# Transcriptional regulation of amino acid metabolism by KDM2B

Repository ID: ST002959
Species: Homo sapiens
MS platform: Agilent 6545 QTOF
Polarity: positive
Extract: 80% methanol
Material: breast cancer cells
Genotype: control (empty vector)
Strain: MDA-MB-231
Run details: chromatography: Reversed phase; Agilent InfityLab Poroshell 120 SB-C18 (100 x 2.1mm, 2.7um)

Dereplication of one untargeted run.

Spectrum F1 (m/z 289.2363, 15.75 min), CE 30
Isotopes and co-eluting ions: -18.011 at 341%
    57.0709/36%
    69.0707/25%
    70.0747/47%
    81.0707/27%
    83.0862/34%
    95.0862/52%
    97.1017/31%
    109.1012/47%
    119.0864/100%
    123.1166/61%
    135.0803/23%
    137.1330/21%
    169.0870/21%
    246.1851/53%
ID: Likely formula C16H32O4 ([M+H]+, ion C16H33O4+).

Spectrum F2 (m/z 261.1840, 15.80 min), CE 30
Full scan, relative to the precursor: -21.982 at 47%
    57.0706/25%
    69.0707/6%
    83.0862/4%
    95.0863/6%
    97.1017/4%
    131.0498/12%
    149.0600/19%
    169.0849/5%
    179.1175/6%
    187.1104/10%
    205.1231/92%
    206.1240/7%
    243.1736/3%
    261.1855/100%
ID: Assigned ions: 205.1231 C13H17O2+, 149.0600 C9H9O2+, 131.0498 C9H7O+, 57.0706 C4H9+. Likely formula C17H24O2 ([M+H]+, ion C17H25O2+).

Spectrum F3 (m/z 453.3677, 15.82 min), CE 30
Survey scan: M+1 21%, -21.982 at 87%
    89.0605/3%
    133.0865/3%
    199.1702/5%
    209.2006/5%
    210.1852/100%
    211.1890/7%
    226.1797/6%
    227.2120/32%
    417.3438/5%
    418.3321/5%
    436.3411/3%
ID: Assigned ions: 227.2120 C13H27N2O+, 210.1852 C13H24NO+. Tentative composition C26H49N2O4+.

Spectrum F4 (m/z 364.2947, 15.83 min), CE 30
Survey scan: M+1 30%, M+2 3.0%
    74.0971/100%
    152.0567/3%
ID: Level 4: C21H37N3O2 | [M+H]+.

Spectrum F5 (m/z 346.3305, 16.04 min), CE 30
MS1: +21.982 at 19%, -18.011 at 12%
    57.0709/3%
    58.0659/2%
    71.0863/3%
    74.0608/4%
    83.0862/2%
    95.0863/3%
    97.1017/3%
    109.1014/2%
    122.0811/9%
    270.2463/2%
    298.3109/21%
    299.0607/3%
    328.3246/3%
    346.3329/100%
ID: Fragment formulas: 298.3109 C19H40NO+, 122.0811 C4H12NO3+. Ion formula C20H44NO3+; adduct and structure open.
Possible structures for C20H44NO3 [M]+ (probability): 10% CCCCCCCCCCCCCCCC[N+](O)(CCO)CCO (in silico) | 90% none of these

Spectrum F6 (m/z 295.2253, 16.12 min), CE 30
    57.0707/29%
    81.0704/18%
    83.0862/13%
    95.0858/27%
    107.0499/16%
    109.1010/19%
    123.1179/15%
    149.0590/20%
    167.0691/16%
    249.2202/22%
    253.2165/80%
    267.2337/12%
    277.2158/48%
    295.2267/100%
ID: Main product ions: 253.2165 C16H29O2+, 57.0707 C4H9+. Ion formula C18H31O3+; adduct and structure open.

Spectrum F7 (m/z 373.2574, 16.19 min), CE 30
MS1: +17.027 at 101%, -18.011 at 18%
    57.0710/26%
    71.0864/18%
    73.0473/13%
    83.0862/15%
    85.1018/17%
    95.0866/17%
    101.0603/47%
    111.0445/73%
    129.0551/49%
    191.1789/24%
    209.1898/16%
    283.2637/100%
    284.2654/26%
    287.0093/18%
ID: Peaks explained: 283.2637 C18H35O2+, 129.0551 C6H9O3+, 111.0445 C6H7O2+, 101.0603 C5H9O2+. Likely formula C20H36O6 ([M+H]+, ion C20H37O6+).

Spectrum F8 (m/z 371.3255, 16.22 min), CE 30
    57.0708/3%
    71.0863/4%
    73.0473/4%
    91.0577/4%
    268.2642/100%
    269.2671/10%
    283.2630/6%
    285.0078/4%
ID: Main product ions: 283.2630 C18H35O2+, 268.2642 C17H34NO+. Ion formula C21H43N2O3+; adduct and structure open.

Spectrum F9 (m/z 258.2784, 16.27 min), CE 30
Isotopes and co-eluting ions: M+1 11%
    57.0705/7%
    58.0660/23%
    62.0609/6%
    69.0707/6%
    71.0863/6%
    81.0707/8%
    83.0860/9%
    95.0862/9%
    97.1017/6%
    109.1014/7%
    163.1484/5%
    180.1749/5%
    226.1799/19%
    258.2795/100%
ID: Peaks explained: 95.0862 C7H11+, 83.0860 C6H11+, 58.0660 C3H8N+. Ion formula C16H36NO+; adduct and structure open.

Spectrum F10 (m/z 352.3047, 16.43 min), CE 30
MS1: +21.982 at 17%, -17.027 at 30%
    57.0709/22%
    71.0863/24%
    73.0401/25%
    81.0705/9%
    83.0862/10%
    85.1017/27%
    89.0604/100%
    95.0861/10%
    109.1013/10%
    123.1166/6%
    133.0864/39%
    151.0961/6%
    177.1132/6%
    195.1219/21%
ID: Main product ions: 85.1017 C6H13+, 71.0863 C5H11+. Likely formula C18H38O5 ([M+NH4]+, ion C18H42NO5+).
Possible structures for C18H38O5 [M+NH4]+ (probability): 15% 2-[2-[2-(2-decoxyethoxy)ethoxy]ethoxy]ethanol, CCCCCCCCCCOCCOCCOCCOCCO | 85% none of these

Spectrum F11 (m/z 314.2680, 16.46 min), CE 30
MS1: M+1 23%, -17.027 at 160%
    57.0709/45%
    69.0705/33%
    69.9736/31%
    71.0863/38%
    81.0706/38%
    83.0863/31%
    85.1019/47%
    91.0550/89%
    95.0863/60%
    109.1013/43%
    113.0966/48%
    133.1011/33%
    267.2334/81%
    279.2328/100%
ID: Ion formula C18H36NO3+; adduct and structure open. Another ion of the same compound would help confirm this.

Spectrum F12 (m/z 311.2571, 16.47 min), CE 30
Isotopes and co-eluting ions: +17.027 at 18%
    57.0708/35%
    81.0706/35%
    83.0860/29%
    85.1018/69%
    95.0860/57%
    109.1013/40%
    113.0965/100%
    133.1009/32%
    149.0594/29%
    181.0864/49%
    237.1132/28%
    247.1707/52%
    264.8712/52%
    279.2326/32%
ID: Peaks explained: 113.0965 C7H13O+, 95.0860 C7H11+, 85.1018 C6H13+. Ion formula C19H35O3+; adduct and structure open.
